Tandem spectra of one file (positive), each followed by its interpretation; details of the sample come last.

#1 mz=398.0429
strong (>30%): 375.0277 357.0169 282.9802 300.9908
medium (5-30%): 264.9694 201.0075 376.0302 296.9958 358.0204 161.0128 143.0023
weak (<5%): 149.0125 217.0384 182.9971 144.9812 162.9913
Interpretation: Unassigned. tR 1.3 min.

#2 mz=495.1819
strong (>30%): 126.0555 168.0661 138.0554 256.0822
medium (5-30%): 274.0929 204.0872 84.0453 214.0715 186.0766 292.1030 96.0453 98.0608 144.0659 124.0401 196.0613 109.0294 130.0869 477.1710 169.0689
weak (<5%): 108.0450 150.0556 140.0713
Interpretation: Composition C19H31N2O13+; not identified further. Class: Organooxygen compounds. tR 1.1 min.
Peak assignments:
- 84.0453 C4H6NO+
- 96.0453 C5H6NO+
- 98.0608 C5H8NO+
- 108.0450 C6H6NO+
- 109.0294 C6H5O2+
- 124.0401 C6H6NO2+
- 126.0555 C6H8NO2+
- 130.0869 C6H12NO2+
- 138.0554 C7H8NO2+
- 144.0659 C6H10NO3+
- 150.0556 C8H8NO2+
- 168.0661 C8H10NO3+
- 186.0766 C8H12NO4+
- 196.0613 C9H10NO4+
- 204.0872 C8H14NO5+
- 214.0715 C9H12NO5+
- 256.0822 C11H14NO6+
- 274.0929 C11H16NO7+

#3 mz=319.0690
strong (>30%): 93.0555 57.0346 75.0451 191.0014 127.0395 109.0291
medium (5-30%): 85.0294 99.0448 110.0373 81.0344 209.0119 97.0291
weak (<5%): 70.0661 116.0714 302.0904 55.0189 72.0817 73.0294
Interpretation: C9H19O10S+; most likely C9H18O10S as [M+H]+. No structure assigned. Class: Glycerolipids. tR 1.1 min.
Peak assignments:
- 57.0346 C3H5O+
- 75.0451 C3H7O2+
- 81.0344 C5H5O+
- 85.0294 C4H5O2+
- 93.0555 C3H9O3+
- 97.0291 C5H5O2+
- 99.0448 C5H7O2+
- 109.0291 C6H5O2+
- 110.0373 C6H6O2+•
- 127.0395 C6H7O3+
- 191.0014 C6H7O5S+
- 209.0119 C6H9O6S+
Chance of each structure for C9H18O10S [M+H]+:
- O=S(=O)(O)CC1OC(OCC(O)CO)C(O)C(O)C1O, p=0.48
- O=S(=O)(O)CC1OC(OC(CO)CO)C(O)C(O)C1O, p=0.12
- something else, p=0.40

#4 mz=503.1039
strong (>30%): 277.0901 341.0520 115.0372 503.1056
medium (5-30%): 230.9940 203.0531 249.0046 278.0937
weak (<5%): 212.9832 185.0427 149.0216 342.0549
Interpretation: C15H28NaO15S+; most likely C15H28O15S as [M+Na]+. No structure assigned. Class: Glycerolipids. tR 1.1 min.
Peak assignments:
- 115.0372 C3H8NaO3+
- 277.0901 C9H18NaO8+
- 503.1056 precursor

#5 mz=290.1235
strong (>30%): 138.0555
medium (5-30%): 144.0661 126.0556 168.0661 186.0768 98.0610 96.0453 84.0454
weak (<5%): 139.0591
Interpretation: Composition C12H20NO7+; not identified further. Class: Organooxygen compounds. tR 3.4 min.
Peak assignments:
- 84.0454 C4H6NO+
- 96.0453 C5H6NO+
- 98.0610 C5H8NO+
- 126.0556 C6H8NO2+
- 138.0555 C7H8NO2+
- 144.0661 C6H10NO3+
- 168.0661 C8H10NO3+
- 186.0768 C8H12NO4+

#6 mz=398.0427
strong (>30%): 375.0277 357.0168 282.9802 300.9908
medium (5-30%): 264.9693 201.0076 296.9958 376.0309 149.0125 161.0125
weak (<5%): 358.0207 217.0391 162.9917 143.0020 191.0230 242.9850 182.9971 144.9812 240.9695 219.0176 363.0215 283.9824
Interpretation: No annotation. tR 1.1 min.

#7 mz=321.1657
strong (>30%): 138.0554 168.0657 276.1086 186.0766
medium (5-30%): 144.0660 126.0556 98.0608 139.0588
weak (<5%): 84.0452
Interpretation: Composition C13H25N2O7+; not identified further. Class: Organooxygen compounds. tR 2.7 min.
Peak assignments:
- 98.0608 C5H8NO+
- 126.0556 C6H8NO2+
- 138.0554 C7H8NO2+
- 144.0660 C6H10NO3+
- 168.0657 C8H10NO3+
- 186.0766 C8H12NO4+
- 276.1086 C11H18NO7+

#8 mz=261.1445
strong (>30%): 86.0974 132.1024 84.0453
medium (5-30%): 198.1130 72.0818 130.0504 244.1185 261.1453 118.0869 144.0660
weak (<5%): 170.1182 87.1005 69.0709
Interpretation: gamma-Glutamylleucine, C11H20N2O5, [M+H]+, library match (level 2). SMILES CC(C)CC(NC(=O)CCC(N)C(=O)O)C(=O)O Stereochemistry is not determined. Belongs to Carboxylic acids and derivatives. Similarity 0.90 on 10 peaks. tR 2.7 min.
Peak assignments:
- 84.0453 C4H6NO+
- 86.0974 C5H12N+
- 130.0504 C5H8NO3+
- 132.1024 C6H14NO2+
- 170.1182 C9H16NO2+
- 198.1130 C10H16NO3+
- 261.1453 precursor

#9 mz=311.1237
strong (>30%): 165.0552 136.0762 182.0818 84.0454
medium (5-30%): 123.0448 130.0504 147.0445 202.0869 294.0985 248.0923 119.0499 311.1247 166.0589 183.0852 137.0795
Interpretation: Neutral formula C14H18N2O6 ([M+H]+); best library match Glutamyltyrosine, SMILES C(N)(CCC(=O)NC(Cc1ccc(O)cc1)C(=O)O)C(=O)O. Belongs to Organic acids and derivatives / Carboxylic acids and derivatives. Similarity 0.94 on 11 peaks. tR 2.5 min.
Peak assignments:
- 84.0454 C4H6NO+
- 119.0499 C8H7O+
- 123.0448 C7H7O2+
- 130.0504 C5H8NO3+ (*C(=O)CCC(N)C(=O)O)
- 136.0762 C8H10NO+ tyrosine immonium
- 147.0445 C9H7O2+
- 165.0552 C9H9O3+ (*C(Cc1ccc(O)cc1)C(=O)O)
- 182.0818 C9H12NO3+ (*NC(Cc1ccc(O)cc1)C(=O)O)
- 202.0869 C12H12NO2+
- 248.0923 C13H14NO4+
- 294.0985 C14H16NO6+
- 311.1247 precursor

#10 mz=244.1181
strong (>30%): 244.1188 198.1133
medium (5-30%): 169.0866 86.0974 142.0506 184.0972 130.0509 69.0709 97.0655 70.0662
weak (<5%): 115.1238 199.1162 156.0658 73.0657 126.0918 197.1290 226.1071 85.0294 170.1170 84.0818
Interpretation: Composition C11H18NO5+; not identified further. Class: Carboxylic acids and derivatives. tR 3.0 min.
Peak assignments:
- 69.0709 C5H9+
- 70.0662 C4H8N+
- 73.0657 C4H9O+
- 86.0974 C5H12N+
- 97.0655 C6H9O+
- 126.0918 C7H12NO+
- 130.0509 C5H8NO3+
- 142.0506 C6H8NO3+
- 156.0658 C7H10NO3+
- 169.0866 C9H13O3+
- 184.0972 C9H14NO3+
- 198.1133 C10H16NO3+
- 244.1188 precursor

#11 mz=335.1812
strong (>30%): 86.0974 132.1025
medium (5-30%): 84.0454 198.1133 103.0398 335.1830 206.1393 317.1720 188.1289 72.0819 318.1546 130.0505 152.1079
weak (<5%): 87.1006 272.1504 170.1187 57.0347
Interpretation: Composition C14H27N2O7+; not identified further. Class: Carboxylic acids and derivatives. tR 3.0 min.
Peak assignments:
- 72.0819 C4H10N+
- 84.0454 C4H6NO+
- 86.0974 C5H12N+
- 103.0398 C4H7O3+
- 130.0505 C5H8NO3+
- 132.1025 C6H14NO2+
- 152.1079 C9H14NO+
- 188.1289 C9H18NO3+
- 198.1133 C10H16NO3+
- 206.1393 C9H20NO4+
- 317.1720 C14H25N2O6+
- 335.1830 precursor

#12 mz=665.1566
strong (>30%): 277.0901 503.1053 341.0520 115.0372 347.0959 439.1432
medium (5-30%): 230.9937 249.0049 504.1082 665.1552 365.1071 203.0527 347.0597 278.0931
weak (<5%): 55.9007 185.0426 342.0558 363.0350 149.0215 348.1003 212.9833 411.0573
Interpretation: Unknown. tR 1.1 min.

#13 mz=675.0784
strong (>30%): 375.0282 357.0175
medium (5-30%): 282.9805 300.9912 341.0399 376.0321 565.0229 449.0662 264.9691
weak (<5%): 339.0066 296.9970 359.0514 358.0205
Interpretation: Not annotated. tR 1.2 min.

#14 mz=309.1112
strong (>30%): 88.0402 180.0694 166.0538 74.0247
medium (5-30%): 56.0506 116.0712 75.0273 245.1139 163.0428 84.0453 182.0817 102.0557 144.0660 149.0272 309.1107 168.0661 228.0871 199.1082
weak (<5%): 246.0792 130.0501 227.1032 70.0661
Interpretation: C11H21N2O6S+; most likely C11H20N2O6S as [M+H]+. No structure assigned. Class: Carboxylic acids and derivatives. tR 1.1 min.
Peak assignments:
- 56.0506 C3H6N+
- 74.0247 C2H4NO2+
- 75.0273 C3H7S+
- 84.0453 C4H6NO+
- 88.0402 C3H6NO2+
- 102.0557 C4H8NO2+
- 116.0712 C5H10NO2+
- 144.0660 C6H10NO3+
- 149.0272 C5H9O3S+
- 163.0428 C6H11O3S+
- 166.0538 C5H12NO3S+
- 168.0661 C8H10NO3+
- 180.0694 C6H14NO3S+
- 182.0817 C9H12NO3+
- 199.1082 C9H15N2O3+
- 245.1139 C10H17N2O5+
- 309.1107 precursor

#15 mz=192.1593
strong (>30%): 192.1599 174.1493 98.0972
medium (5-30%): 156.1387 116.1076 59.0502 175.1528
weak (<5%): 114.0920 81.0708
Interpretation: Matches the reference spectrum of Triisopropanolamine. Formula C9H21NO3, ion [M+H]+, structure CC(O)CN(CC(C)O)CC(C)O. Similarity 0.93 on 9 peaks. tR 1.1 min.
Peak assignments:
- 59.0502 C3H7O+
- 81.0708 C6H9+
- 98.0972 C6H12N+
- 114.0920 C6H12NO+
- 116.1076 C6H14NO+
- 156.1387 C9H18NO+
- 174.1493 C9H20NO2+
- 192.1599 precursor

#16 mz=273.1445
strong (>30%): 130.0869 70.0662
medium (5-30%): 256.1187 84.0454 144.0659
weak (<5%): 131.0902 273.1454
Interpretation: C12H21N2O5+; most likely C12H20N2O5 as [M+H]+. No structure assigned. Class: Carboxylic acids and derivatives. tR 2.9 min.
Peak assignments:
- 70.0662 C4H8N+
- 84.0454 C4H6NO+
- 130.0869 C6H12NO2+
- 144.0659 C6H10NO3+
- 256.1187 C12H18NO5+
- 273.1454 precursor
Chance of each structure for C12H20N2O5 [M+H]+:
- COC(=O)C(N)CCC(=O)N1CCCC1C(=O)OC (in silico), p=0.17
- something else, p=0.83

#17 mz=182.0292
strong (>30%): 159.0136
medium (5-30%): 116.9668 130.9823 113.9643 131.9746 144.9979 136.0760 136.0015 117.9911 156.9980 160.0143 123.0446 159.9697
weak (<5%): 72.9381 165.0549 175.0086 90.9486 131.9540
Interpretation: No confident match or formula. tR 1.3 min.

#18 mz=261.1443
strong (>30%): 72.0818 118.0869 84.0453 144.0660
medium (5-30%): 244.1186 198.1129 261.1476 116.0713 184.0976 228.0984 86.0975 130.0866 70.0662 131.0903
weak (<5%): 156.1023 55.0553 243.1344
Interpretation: C11H21N2O5+; most likely C11H20N2O5 as [M+H]+. No structure assigned. Class: Carboxylic acids and derivatives. tR 1.2 min.
Peak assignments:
- 70.0662 C4H8N+
- 72.0818 C4H10N+
- 84.0453 C4H6NO+
- 86.0975 C5H12N+
- 116.0713 C5H10NO2+
- 118.0869 C5H12NO2+
- 130.0866 C6H12NO2+
- 144.0660 C6H10NO3+
- 156.1023 C8H14NO2+
- 184.0976 C9H14NO3+
- 198.1129 C10H16NO3+
- 244.1186 C11H18NO5+
- 261.1476 precursor
Chance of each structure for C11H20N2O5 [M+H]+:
- COC(=O)C(N)CCC(=O)NC(C(=O)O)C(C)C (in silico), p=0.12
- something else, p=0.88

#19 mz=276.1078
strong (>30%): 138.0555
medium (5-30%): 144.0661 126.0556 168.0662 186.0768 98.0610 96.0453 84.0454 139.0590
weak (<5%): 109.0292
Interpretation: Composition C11H18NO7+; not identified further. Class: Organooxygen compounds. tR 2.6 min.
Peak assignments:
- 84.0454 C4H6NO+
- 96.0453 C5H6NO+
- 98.0610 C5H8NO+
- 126.0556 C6H8NO2+
- 138.0555 C7H8NO2+
- 144.0661 C6H10NO3+
- 168.0662 C8H10NO3+
- 186.0768 C8H12NO4+

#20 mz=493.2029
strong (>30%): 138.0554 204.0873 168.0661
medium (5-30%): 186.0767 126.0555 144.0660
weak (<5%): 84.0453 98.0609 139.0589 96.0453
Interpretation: Composition C20H33N2O12+; not identified further. Class: Organooxygen compounds. tR 2.7 min.
Peak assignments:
- 84.0453 C4H6NO+
- 96.0453 C5H6NO+
- 98.0609 C5H8NO+
- 126.0555 C6H8NO2+
- 138.0554 C7H8NO2+
- 144.0660 C6H10NO3+
- 168.0661 C8H10NO3+
- 186.0767 C8H12NO4+
- 204.0873 C8H14NO5+

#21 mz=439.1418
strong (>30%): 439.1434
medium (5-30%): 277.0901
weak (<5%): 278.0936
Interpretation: Composition C15H28NaO13+; not identified further. Class: Glycerolipids. May be an in-source fragment. tR 1.0 min.
Peak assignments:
- 277.0901 C9H18NaO8+
- 439.1434 precursor

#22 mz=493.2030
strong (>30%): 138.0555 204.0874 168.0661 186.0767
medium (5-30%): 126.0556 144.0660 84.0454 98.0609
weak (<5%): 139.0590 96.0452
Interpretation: Composition C20H33N2O12+; not identified further. Class: Organooxygen compounds. tR 3.1 min.
Peak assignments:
- 84.0454 C4H6NO+
- 96.0452 C5H6NO+
- 98.0609 C5H8NO+
- 126.0556 C6H8NO2+
- 138.0555 C7H8NO2+
- 144.0660 C6H10NO3+
- 168.0661 C8H10NO3+
- 186.0767 C8H12NO4+
- 204.0874 C8H14NO5+

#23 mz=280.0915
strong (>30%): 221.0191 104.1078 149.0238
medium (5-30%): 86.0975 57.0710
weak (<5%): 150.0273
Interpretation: C8H20NO6P, seen as [M+Na]+; assigned to Glycero-3-phosphocholine, C[N+](C)(C)CCOP(=O)([O-])OCC(O)CO. Class: Glycerophospholipids. tR 1.0 min.
Peak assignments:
- 57.0710 C4H9+
- 86.0975 C5H12N+
- 104.1078 C5H14NO+ choline
- 221.0191 C5H11NaO6P+ (*CCOP(=O)([O-])OCC(O)CO)
Chance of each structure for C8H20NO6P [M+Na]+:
- Glycero-3-phosphocholine, C[N+](C)(C)CCOP(=O)([O-])OCC(O)CO, p=0.94
- something else, p=0.06

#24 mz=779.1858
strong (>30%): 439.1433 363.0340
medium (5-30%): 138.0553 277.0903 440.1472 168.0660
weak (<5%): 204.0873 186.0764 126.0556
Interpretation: Not annotated. tR 1.1 min.

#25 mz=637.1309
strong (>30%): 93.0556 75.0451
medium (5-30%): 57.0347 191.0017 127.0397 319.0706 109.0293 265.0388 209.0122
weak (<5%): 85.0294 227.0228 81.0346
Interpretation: Composition C18H37O20S2+; not identified further. Class: Glycerolipids. tR 1.1 min.
Peak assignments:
- 57.0347 C3H5O+
- 75.0451 C3H7O2+
- 85.0294 C4H5O2+
- 93.0556 C3H9O3+
- 109.0293 C6H5O2+
- 127.0397 C6H7O3+
- 191.0017 C6H7O5S+
- 209.0122 C6H9O6S+
- 227.0228 C6H11O7S+
- 265.0388 C9H13O7S+
- 319.0706 C9H19O10S+
Chance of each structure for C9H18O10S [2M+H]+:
- O=S(=O)(O)CC1OC(OCC(O)CO)C(O)C(O)C1O, p=0.30
- O=S(=O)(O)CC1OC(OC(CO)CO)C(O)C(O)C1O, p=0.13
- something else, p=0.57

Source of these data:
Listed for the study as a whole: Synechococcus, environmental samples
Instrument: Q Exactive
Material: algal extract
Method: Pos mode, MS2
Dataset: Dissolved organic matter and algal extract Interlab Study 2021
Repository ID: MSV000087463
